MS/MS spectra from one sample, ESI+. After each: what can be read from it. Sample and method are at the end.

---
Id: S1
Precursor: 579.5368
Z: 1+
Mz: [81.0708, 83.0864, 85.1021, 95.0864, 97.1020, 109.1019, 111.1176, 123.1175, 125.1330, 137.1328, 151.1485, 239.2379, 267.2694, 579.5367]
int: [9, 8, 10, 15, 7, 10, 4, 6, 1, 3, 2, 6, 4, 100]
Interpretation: The ion is C37H71O4+. Class: Glycerolipids. Observed at 17.6 min. Collision energy 25.
Peak formulas, by exact mass: 579.5367 C37H71O4+ (precursor) | 151.1485 C11H19+ | 137.1328 C10H17+ | 125.1330 C9H17+ | 123.1175 C9H15+ | 111.1176 C8H15+ | 109.1019 C8H13+ | 97.1020 C7H13+ | 95.0864 C7H11+ | 85.1021 C6H13+ | 83.0864 C6H11+ | 81.0708 C6H9+

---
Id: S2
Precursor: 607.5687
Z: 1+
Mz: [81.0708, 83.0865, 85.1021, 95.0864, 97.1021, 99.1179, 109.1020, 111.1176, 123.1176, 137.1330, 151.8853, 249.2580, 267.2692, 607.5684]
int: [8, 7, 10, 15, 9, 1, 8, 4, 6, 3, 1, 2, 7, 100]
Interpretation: The ion is C39H75O4+. Class: Glycerolipids. Observed at 17.6 min. Collision energy 25.
Peak formulas, by exact mass: 607.5684 C39H75O4+ (precursor) | 137.1330 C10H17+ | 123.1176 C9H15+ | 111.1176 C8H15+ | 109.1020 C8H13+ | 99.1179 C7H15+ | 97.1021 C7H13+ | 95.0864 C7H11+ | 85.1021 C6H13+ | 83.0865 C6H11+ | 81.0708 C6H9+

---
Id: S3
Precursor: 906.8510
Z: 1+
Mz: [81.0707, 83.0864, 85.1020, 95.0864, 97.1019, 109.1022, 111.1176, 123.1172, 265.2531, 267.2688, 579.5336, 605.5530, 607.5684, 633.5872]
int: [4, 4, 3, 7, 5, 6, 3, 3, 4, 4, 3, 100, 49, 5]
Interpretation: [M+NH4]+ of TG 54:1, C57H108O6 (rule-based lipid annotation). Only the total of carbons and double bonds is known. Observed at 17.6 min. Collision energy 25.
Peak formulas, by exact mass: 633.5872 C41H77O4+ | 109.1022 C8H13+ | 97.1019 C7H13+ | 95.0864 C7H11+ | 83.0864 C6H11+ | 81.0707 C6H9+

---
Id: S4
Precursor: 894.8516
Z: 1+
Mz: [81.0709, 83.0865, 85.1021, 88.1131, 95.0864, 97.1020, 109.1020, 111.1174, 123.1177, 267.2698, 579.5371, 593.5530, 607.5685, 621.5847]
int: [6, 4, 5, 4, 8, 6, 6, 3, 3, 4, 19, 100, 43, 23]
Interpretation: Level 3: TG 53:0 | C56H108O6 | [M+NH4]+. Sum composition; the individual chains are not resolved. Observed at 17.7 min. Collision energy 25.
Peak formulas, by exact mass: 621.5847 C40H77O4+ | 267.2698 C18H35O+ | 109.1020 C8H13+ | 97.1020 C7H13+ | 95.0864 C7H11+ | 88.1131 C5H14N+ | 85.1021 C6H13+ | 83.0865 C6H11+ | 81.0709 C6H9+

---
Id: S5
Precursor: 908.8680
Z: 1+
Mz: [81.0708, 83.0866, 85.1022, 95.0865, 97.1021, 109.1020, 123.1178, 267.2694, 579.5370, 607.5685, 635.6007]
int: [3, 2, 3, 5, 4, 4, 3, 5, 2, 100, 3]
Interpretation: Lipid: TG 54:0 (C57H110O6, [M+NH4]+). Observed at 17.8 min. Collision energy 25.
Peak formulas, by exact mass: 95.0865 C7H11+

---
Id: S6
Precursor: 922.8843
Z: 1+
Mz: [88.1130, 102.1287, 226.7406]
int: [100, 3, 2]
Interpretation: The ion is C58H116NO6+. Class: Glycerolipids. Observed at 18.2 min. Collision energy 25.

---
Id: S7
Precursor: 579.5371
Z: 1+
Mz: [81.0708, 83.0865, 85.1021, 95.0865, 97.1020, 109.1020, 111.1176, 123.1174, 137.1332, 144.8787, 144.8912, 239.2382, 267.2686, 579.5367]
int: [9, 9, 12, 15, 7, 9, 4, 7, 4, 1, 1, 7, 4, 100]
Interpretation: The ion is C37H71O4+. Class: Glycerolipids. Observed at 18.5 min. Collision energy 25.
Peak formulas, by exact mass: 579.5367 C37H71O4+ (precursor) | 239.2382 C16H31O+ | 137.1332 C10H17+ | 123.1174 C9H15+ | 111.1176 C8H15+ | 109.1020 C8H13+ | 97.1020 C7H13+ | 95.0865 C7H11+ | 85.1021 C6H13+ | 83.0865 C6H11+ | 81.0708 C6H9+

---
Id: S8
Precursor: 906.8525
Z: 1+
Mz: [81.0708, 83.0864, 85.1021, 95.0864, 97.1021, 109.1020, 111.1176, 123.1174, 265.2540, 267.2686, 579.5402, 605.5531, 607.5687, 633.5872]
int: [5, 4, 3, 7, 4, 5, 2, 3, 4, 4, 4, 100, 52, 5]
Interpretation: Lipid: TG 54:1 (C57H108O6, [M+NH4]+). Observed at 18.5 min. Collision energy 25.
Peak formulas, by exact mass: 633.5872 C41H77O4+ | 109.1020 C8H13+ | 97.1021 C7H13+ | 95.0864 C7H11+ | 81.0708 C6H9+

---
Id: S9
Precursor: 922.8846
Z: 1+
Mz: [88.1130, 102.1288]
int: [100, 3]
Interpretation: The ion is C58H116NO6+. Class: Glycerolipids. Observed at 18.6 min. Collision energy 25.

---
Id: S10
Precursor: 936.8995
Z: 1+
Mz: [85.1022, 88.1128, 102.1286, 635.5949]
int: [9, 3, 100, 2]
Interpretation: The ion is C59H118NO6+. Class: Glycerolipids. Observed at 18.6 min. Collision energy 25.
Peak formulas, by exact mass: 85.1022 C6H13+

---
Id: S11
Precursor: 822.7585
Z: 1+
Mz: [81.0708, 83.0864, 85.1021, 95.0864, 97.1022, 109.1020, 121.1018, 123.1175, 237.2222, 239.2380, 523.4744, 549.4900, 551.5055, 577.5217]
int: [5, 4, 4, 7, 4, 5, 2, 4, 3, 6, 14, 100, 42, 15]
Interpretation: Lipid: TG 48:1 (C51H96O6, [M+NH4]+). Only the total of carbons and double bonds is known. Observed at 18.7 min. Collision energy 25.
Peak formulas, by exact mass: 239.2380 C16H31O+ | 109.1020 C8H13+ | 95.0864 C7H11+ | 83.0864 C6H11+ | 81.0708 C6H9+

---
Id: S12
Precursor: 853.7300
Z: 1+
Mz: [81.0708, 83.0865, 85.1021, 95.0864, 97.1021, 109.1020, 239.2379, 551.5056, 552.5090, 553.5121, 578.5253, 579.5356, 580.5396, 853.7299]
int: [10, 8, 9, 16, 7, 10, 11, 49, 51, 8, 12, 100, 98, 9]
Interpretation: Tentative composition C53H98NaO6+. Observed at 18.8 min. Collision energy 25.
Peak formulas, by exact mass: 853.7299 C53H98NaO6+ (precursor) | 579.5356 C35H72NaO4+ | 551.5056 C33H68NaO4+ | 109.1020 C8H13+ | 97.1021 C7H13+ | 95.0864 C7H11+ | 85.1021 C6H13+ | 83.0865 C6H11+ | 81.0708 C6H9+

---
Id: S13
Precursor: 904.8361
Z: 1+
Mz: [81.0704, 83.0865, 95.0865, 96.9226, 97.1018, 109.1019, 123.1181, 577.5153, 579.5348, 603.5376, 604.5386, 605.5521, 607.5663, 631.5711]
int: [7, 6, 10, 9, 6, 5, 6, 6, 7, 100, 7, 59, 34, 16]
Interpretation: Lipid: TG 54:2 (C57H106O6, [M+NH4]+). Observed at 18.8 min. Collision energy 25.
Peak formulas, by exact mass: 631.5711 C41H75O4+ | 603.5376 C39H71O4+ | 123.1181 C9H15+ | 109.1019 C8H13+ | 97.1018 C7H13+ | 95.0865 C7H11+ | 83.0865 C6H11+ | 81.0704 C6H9+

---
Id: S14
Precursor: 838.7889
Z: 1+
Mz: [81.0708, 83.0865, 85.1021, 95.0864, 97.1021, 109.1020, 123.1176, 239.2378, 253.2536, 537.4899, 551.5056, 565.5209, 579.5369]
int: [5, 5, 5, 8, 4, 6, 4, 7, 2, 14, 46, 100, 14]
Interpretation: Lipid: TG 49:0 (C52H100O6, [M+NH4]+). Sum composition; the individual chains are not resolved. Observed at 18.8 min. Collision energy 25.
Peak formulas, by exact mass: 109.1020 C8H13+ | 97.1021 C7H13+ | 95.0864 C7H11+ | 85.1021 C6H13+ | 83.0865 C6H11+ | 81.0708 C6H9+

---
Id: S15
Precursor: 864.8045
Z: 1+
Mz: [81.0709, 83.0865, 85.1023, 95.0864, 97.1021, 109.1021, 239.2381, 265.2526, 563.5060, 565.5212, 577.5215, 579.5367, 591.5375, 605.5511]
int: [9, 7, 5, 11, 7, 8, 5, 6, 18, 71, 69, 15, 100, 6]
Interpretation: triacylglycerol; TG 51:1; C54H102O6; [M+NH4]+. Only the total of carbons and double bonds is known. Observed at 18.8 min. Collision energy 25.
Peak formulas, by exact mass: 591.5375 C38H71O4+ | 239.2381 C16H31O+ | 109.1021 C8H13+ | 97.1021 C7H13+ | 95.0864 C7H11+ | 85.1023 C6H13+ | 83.0865 C6H11+ | 81.0709 C6H9+

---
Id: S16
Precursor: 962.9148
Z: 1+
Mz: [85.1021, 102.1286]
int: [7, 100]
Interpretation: The ion is C61H120NO6+. Class: Glycerolipids. Observed at 18.8 min. Collision energy 25.
Peak formulas, by exact mass: 85.1021 C6H13+

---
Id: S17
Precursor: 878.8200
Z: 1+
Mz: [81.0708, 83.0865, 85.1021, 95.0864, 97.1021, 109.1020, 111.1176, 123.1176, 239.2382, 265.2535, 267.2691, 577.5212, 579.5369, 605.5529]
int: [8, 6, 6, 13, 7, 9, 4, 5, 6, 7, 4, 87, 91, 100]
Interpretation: Level 3: TG 52:1 | C55H104O6 | [M+NH4]+. Sum composition; the individual chains are not resolved. Observed at 18.8 min. Collision energy 25.
Peak formulas, by exact mass: 239.2382 C16H31O+ | 123.1176 C9H15+ | 109.1020 C8H13+ | 97.1021 C7H13+ | 95.0864 C7H11+ | 85.1021 C6H13+ | 83.0865 C6H11+ | 81.0708 C6H9+

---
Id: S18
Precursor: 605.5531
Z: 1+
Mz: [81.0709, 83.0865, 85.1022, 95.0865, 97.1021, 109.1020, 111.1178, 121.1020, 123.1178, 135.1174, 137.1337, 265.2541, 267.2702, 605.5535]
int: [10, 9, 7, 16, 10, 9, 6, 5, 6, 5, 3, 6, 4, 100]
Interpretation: The ion is C39H73O4+. Class: Glycerolipids. Observed at 18.9 min. Collision energy 25.
Peak formulas, by exact mass: 605.5535 C39H73O4+ (precursor) | 267.2702 C18H35O+ | 265.2541 C18H33O+ | 137.1337 C10H17+ | 135.1174 C10H15+ | 123.1178 C9H15+ | 121.1020 C9H13+ | 111.1178 C8H15+ | 109.1020 C8H13+ | 97.1021 C7H13+ | 95.0865 C7H11+ | 85.1022 C6H13+ | 83.0865 C6H11+ | 81.0709 C6H9+

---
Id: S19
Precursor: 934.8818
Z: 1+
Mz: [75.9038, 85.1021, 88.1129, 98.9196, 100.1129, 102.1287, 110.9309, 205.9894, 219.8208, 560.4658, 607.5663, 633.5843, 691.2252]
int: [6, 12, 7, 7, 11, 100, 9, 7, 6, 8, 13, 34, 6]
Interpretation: The ion is C59H116NO6+. Observed at 18.9 min. Collision energy 25.
Peak formulas, by exact mass: 85.1021 C6H13+

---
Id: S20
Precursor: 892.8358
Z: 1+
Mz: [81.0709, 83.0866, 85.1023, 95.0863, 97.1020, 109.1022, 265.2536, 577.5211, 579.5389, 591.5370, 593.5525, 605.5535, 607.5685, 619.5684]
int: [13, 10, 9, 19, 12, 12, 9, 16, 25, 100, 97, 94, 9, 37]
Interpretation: Level 3: TG 53:1 | C56H106O6 | [M+NH4]+. Only the total of carbons and double bonds is known. Observed at 18.9 min. Collision energy 25.
Peak formulas, by exact mass: 605.5535 C39H73O4+ | 579.5389 C37H71O4+ | 109.1022 C8H13+ | 97.1020 C7H13+ | 95.0863 C7H11+ | 85.1023 C6H13+ | 83.0866 C6H11+ | 81.0709 C6H9+

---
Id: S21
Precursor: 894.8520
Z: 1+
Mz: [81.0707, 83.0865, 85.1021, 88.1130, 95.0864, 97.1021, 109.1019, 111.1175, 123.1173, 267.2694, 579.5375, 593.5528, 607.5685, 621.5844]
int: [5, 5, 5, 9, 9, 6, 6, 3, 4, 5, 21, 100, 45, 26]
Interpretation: [M+NH4]+ of TG 53:0, C56H108O6 (rule-based lipid annotation). Sum composition; the individual chains are not resolved. Observed at 18.9 min. Collision energy 25.
Peak formulas, by exact mass: 579.5375 C37H71O4+ | 109.1019 C8H13+ | 97.1021 C7H13+ | 95.0864 C7H11+ | 88.1130 C5H14N+ | 85.1021 C6H13+ | 83.0865 C6H11+ | 81.0707 C6H9+

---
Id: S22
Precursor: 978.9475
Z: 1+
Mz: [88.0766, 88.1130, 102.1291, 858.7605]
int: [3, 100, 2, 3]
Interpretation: The ion is C62H124NO6+. Class: Glycerolipids. Observed at 19.0 min. Collision energy 25.

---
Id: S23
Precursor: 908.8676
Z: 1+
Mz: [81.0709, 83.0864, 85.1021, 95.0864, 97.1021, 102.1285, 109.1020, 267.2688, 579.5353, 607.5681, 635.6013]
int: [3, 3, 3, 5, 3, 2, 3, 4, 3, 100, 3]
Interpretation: Lipid: TG 54:0 (C57H110O6, [M+NH4]+). Sum composition; the individual chains are not resolved. Observed at 19.0 min. Collision energy 25.
Peak formulas, by exact mass: 95.0864 C7H11+

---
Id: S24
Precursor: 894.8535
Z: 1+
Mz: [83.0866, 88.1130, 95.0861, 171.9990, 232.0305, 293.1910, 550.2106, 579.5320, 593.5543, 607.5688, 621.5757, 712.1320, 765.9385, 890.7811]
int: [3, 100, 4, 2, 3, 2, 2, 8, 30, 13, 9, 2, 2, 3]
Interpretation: The ion is C56H112NO6+. Class: Glycerolipids. Observed at 19.5 min. Collision energy 25.
Peak formulas, by exact mass: 593.5543 C38H73O4+

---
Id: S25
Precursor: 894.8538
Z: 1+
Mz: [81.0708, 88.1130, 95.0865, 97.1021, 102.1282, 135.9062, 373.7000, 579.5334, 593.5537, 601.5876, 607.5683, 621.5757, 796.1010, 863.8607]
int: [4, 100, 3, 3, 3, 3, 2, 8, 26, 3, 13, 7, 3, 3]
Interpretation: The ion is C56H112NO6+. Class: Glycerolipids. Observed at 20.0 min. Collision energy 25.
Peak formulas, by exact mass: 593.5537 C38H73O4+

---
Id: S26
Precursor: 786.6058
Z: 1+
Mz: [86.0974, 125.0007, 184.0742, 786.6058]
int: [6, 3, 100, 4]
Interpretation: The ion is C44H85NO8P+. Class: Glycerophospholipids. Observed at 21.1 min. Collision energy 25.
Peak formulas, by exact mass: 786.6058 C44H85NO8P+ (precursor) | 184.0742 C5H15NO4P+ | 86.0974 C5H12N+

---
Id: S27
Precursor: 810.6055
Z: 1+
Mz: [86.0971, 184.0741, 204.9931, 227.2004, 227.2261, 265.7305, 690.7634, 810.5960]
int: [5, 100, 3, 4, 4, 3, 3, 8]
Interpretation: [M+H]+ of PC 38:4, C46H84NO8P (rule-based lipid annotation). Observed at 21.1 min. Collision energy 25.
Peak formulas, by exact mass: 184.0741 C5H15NO4P+ | 86.0971 C5H12N+

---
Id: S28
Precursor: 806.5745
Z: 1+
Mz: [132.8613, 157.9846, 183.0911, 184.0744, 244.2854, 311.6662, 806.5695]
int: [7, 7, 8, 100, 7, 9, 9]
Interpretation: Fragments are those of a phosphatidylcholine. Mass fits PC 38:6, C46H80NO8P, as [M+H]+. Observed at 21.1 min. Collision energy 25.
Peak formulas, by exact mass: 806.5695 C46H81NO8P+ (precursor) | 184.0744 C5H15NO4P+

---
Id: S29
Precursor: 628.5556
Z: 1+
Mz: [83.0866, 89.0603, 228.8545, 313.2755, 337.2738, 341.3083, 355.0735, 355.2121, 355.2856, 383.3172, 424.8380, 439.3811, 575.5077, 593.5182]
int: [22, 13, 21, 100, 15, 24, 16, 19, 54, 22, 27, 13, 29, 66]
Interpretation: [M+NH4]+ of TG 34:0, C37H70O6 (rule-based lipid annotation). Observed at 21.5 min. Collision energy 25.
Peak formulas, by exact mass: 593.5182 C37H69O5+ | 575.5077 C37H67O4+ | 439.3811 C27H51O4+ | 341.3083 C21H41O3+ | 313.2755 C19H37O3+ | 83.0866 C6H11+

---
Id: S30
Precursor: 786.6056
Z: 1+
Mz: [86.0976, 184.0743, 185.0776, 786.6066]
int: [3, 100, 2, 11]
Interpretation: phosphatidylcholine; PC 36:2; C44H84NO8P; [M+H]+. Observed at 21.7 min. Collision energy 25.
Peak formulas, by exact mass: 786.6066 C44H85NO8P+ (precursor) | 184.0743 C5H15NO4P+

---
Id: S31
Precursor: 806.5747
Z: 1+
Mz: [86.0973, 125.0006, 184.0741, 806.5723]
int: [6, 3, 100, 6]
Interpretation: Level 3: PC 38:6 | C46H80NO8P | [M+H]+. Only the total of carbons and double bonds is known. Observed at 21.7 min. Collision energy 25.
Peak formulas, by exact mass: 806.5723 C46H81NO8P+ (precursor) | 184.0741 C5H15NO4P+ | 86.0973 C5H12N+

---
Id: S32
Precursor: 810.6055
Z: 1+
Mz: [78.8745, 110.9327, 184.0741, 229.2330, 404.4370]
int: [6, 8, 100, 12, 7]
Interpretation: Fragments are those of a phosphatidylcholine. Mass fits PC 38:4, C46H84NO8P, as [M+H]+. Sum composition; the individual chains are not resolved. Observed at 21.7 min. Collision energy 25.
Peak formulas, by exact mass: 184.0741 C5H15NO4P+

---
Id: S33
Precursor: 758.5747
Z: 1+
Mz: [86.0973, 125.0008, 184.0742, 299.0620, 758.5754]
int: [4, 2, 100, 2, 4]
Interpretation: [M+H]+ of PC 34:2, C42H80NO8P. Observed at 21.9 min. Collision energy 25.
Peak formulas, by exact mass: 758.5754 C42H81NO8P+ (precursor) | 184.0742 C5H15NO4P+ | 86.0973 C5H12N+

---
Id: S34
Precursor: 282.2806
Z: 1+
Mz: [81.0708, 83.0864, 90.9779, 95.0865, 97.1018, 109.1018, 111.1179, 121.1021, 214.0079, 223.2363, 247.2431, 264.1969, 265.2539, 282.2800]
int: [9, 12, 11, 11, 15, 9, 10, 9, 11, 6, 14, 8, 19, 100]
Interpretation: The ion is C18H36NO+. Class: Fatty Acyls. Observed at 22.4 min. Collision energy 25.
Peak formulas, by exact mass: 282.2800 C18H36NO+ (precursor) | 265.2539 C18H33O+ | 121.1021 C9H13+ | 111.1179 C8H15+ | 109.1018 C8H13+ | 97.1018 C7H13+ | 95.0865 C7H11+ | 83.0864 C6H11+ | 81.0708 C6H9+

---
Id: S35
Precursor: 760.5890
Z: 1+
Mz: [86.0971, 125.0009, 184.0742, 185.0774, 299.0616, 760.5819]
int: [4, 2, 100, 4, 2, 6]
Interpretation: PC 34:1, C42H82NO8P, [M+H]+; phosphatidylcholine by its class-specific fragments. Sum composition; the individual chains are not resolved. Observed at 22.4 min. Collision energy 25.
Peak formulas, by exact mass: 184.0742 C5H15NO4P+ | 86.0971 C5H12N+

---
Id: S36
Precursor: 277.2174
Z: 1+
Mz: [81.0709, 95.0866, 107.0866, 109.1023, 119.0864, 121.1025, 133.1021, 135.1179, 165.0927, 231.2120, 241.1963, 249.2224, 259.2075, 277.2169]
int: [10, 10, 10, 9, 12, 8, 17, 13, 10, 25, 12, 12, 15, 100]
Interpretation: Level 3: C18H28O2 | [M+H]+ | FA 18:4 or isomer. Double-bond position and branching are not determined. Compound class: fatty acid. Observed at 23.0 min. Collision energy 25.
Peak formulas, by exact mass: 277.2169 C18H29O2+ (precursor) | 259.2075 C18H27O+ | 241.1963 C18H25+ | 231.2120 C17H27+ | 135.1179 C10H15+ | 133.1021 C10H13+ | 121.1025 C9H13+ | 119.0864 C9H11+ | 109.1023 C8H13+ | 107.0866 C8H11+ | 95.0866 C7H11+ | 81.0709 C6H9+

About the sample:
Organism: Mus musculus
Instrument: Thermo Q Exactive Plus Orbitrap
Study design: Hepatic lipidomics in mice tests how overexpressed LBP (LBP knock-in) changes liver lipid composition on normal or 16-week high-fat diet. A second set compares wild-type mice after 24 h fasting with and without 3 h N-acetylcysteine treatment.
Genotype: wild type
Time: 16 weeks
Method: positive mode, reversed phase C18
Treatment: normal diet
Material: liver
Title: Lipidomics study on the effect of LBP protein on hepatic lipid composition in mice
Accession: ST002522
